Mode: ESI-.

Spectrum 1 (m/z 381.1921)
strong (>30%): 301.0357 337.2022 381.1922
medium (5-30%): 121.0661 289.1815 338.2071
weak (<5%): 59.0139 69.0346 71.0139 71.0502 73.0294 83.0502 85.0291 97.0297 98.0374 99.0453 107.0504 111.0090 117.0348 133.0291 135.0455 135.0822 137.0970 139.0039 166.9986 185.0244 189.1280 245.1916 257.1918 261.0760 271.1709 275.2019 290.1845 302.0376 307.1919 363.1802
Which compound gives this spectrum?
Fragments: 337.2022 C19H29O5-, 289.1815 C18H25O3-. Likely formula C20H30O7 ([M-H]-, ion C20H29O7-). Collision energy 27.5.

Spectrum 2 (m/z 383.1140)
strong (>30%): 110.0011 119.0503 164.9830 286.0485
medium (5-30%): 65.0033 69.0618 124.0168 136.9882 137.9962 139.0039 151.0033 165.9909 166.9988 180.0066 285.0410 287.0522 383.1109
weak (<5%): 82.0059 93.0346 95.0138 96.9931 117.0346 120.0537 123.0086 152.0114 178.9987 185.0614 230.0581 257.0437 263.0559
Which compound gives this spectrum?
Likely formula C21H20O7 ([M-H]-, ion C21H19O7-). Collision energy 27.5.

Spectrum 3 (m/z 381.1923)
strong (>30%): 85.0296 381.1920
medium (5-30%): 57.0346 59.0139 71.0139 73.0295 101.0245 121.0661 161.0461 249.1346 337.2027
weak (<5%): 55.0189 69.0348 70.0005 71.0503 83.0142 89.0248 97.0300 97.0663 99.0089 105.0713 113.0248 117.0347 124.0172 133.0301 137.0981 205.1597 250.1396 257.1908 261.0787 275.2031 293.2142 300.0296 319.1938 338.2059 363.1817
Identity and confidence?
Assigned ions: 337.2027 C19H29O5-, 85.0296 C4H5O2-. Likely formula C20H30O7 ([M-H]-, ion C20H29O7-). Collision energy 27.5.

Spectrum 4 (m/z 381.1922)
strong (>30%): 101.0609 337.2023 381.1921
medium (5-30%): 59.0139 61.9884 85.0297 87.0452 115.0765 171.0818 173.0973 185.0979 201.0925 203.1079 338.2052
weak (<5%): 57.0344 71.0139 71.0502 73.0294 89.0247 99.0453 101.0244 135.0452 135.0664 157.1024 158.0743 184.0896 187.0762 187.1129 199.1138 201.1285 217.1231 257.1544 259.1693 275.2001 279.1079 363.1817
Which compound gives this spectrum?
Composition C20H29O7-; not identified further. Collision energy 27.5.

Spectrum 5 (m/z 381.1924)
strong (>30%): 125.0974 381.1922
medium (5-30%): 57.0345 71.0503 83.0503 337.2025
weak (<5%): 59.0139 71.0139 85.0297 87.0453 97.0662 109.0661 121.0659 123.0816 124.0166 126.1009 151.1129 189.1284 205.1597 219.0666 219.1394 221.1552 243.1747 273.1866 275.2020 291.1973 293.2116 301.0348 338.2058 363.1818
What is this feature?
Likely formula C20H30O7 ([M-H]-, ion C20H29O7-). Collision energy 27.5.

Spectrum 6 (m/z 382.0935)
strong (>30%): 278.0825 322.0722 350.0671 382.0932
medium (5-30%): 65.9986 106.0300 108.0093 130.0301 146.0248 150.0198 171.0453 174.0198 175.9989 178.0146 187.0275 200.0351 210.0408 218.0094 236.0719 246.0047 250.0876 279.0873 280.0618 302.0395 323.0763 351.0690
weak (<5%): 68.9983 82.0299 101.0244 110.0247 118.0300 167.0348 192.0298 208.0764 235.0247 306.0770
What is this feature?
Composition C20H16NO7-; not identified further. Collision energy 27.5.

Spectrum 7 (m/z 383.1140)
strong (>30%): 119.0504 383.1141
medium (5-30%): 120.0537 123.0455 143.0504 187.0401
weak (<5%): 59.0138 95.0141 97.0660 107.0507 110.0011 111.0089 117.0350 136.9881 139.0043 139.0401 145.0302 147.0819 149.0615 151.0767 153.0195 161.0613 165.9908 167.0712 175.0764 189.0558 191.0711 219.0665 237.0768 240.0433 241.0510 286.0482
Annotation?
Likely formula C21H20O7 ([M-H]-, ion C21H19O7-). Collision energy 27.5.

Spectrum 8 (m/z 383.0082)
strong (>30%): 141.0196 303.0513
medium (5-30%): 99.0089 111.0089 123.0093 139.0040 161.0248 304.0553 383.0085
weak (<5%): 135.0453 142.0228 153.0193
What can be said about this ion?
Likely formula C15H12O10S ([M-H]-, ion C15H11O10S-). Collision energy 27.5.

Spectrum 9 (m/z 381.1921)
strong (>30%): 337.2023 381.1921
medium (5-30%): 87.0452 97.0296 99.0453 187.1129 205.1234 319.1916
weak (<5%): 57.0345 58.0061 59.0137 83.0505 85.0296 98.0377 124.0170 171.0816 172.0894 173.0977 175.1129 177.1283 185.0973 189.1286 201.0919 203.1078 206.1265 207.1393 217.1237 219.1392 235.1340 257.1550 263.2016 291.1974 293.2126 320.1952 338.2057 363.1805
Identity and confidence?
Likely formula C20H30O7 ([M-H]-, ion C20H29O7-). Collision energy 27.5.

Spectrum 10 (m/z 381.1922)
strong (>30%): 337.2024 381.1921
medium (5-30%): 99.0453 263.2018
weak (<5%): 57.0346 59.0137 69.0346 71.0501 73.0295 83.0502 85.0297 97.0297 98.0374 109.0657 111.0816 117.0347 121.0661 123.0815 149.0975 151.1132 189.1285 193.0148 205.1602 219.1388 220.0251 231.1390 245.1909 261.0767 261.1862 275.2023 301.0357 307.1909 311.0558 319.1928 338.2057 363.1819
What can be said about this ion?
Likely formula C20H30O7 ([M-H]-, ion C20H29O7-). Collision energy 27.5.

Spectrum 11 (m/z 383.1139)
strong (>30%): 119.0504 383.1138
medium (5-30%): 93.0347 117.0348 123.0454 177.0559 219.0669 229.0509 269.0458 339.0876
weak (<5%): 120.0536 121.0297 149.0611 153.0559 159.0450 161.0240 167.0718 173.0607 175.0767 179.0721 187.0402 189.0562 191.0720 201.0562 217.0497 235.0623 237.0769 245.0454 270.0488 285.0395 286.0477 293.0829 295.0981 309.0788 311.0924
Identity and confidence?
Assigned ions: 269.0458 C15H9O5-, 123.0454 C7H7O2-, 119.0504 C8H7O-, 117.0348 C8H5O-. Likely formula C21H20O7 ([M-H]-, ion C21H19O7-). Collision energy 27.5.

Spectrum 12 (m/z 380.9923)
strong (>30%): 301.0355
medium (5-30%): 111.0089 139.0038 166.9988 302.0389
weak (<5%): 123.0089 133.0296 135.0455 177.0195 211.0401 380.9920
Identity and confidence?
Likely formula C15H10O10S ([M-H]-, ion C15H9O10S-). Collision energy 27.5.

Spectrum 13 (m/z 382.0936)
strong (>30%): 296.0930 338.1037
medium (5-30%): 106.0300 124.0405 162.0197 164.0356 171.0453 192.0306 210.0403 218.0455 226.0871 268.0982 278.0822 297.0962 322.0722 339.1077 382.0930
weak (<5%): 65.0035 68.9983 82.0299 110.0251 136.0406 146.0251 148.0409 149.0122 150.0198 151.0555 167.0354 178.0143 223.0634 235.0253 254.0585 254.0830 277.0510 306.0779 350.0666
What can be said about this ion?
Composition C20H16NO7-; not identified further. Collision energy 27.5.

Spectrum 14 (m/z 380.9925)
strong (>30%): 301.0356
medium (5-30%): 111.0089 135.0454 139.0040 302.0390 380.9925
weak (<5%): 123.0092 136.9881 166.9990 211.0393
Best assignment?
Likely formula C15H10O10S ([M-H]-, ion C15H9O10S-). Collision energy 27.5.

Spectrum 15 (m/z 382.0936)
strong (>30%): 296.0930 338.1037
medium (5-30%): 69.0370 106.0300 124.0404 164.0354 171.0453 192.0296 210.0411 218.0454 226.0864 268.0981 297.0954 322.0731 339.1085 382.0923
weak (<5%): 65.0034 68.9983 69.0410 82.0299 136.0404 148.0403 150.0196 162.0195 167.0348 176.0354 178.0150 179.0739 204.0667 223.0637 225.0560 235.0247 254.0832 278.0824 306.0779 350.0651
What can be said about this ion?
Fragments: 338.1037 C19H16NO5-, 322.0731 C18H12NO5-, 296.0930 C17H14NO4-, 268.0981 C16H14NO3-, 171.0453 C11H7O2-, 164.0354 C8H6NO3-. Likely formula C20H17NO7 ([M-H]-, ion C20H16NO7-). Collision energy 27.5.

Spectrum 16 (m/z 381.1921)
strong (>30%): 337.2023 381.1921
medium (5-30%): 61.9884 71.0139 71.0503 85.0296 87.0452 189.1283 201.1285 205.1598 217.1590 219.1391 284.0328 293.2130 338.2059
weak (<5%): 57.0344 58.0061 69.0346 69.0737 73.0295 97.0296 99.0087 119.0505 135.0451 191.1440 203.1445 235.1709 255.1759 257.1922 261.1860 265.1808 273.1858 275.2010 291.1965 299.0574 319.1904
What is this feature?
Fragment formulas: 337.2023 C19H29O5-, 219.1391 C14H19O2-, 71.0503 C4H7O-. Composition C20H29O7-; not identified further. Collision energy 27.5.

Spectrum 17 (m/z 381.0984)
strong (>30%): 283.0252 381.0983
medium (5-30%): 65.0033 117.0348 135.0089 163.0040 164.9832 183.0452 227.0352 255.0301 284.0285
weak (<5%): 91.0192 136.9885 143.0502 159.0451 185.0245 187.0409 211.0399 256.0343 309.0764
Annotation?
Likely formula C21H18O7 ([M-H]-, ion C21H17O7-). Likely class: Flavonoids. Collision energy 27.5.

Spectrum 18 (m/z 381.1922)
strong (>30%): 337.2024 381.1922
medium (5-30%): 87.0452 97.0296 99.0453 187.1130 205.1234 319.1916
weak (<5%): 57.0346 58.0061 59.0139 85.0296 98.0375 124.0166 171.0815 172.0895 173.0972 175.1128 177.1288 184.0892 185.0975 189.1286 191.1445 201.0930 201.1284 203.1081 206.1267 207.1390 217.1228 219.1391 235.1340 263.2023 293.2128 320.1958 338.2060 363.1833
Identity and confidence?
Likely formula C20H30O7 ([M-H]-, ion C20H29O7-). Collision energy 27.5.

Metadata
Species named by the depositors: Scutellaria barbata
MS platform: Q Exactive
Dataset: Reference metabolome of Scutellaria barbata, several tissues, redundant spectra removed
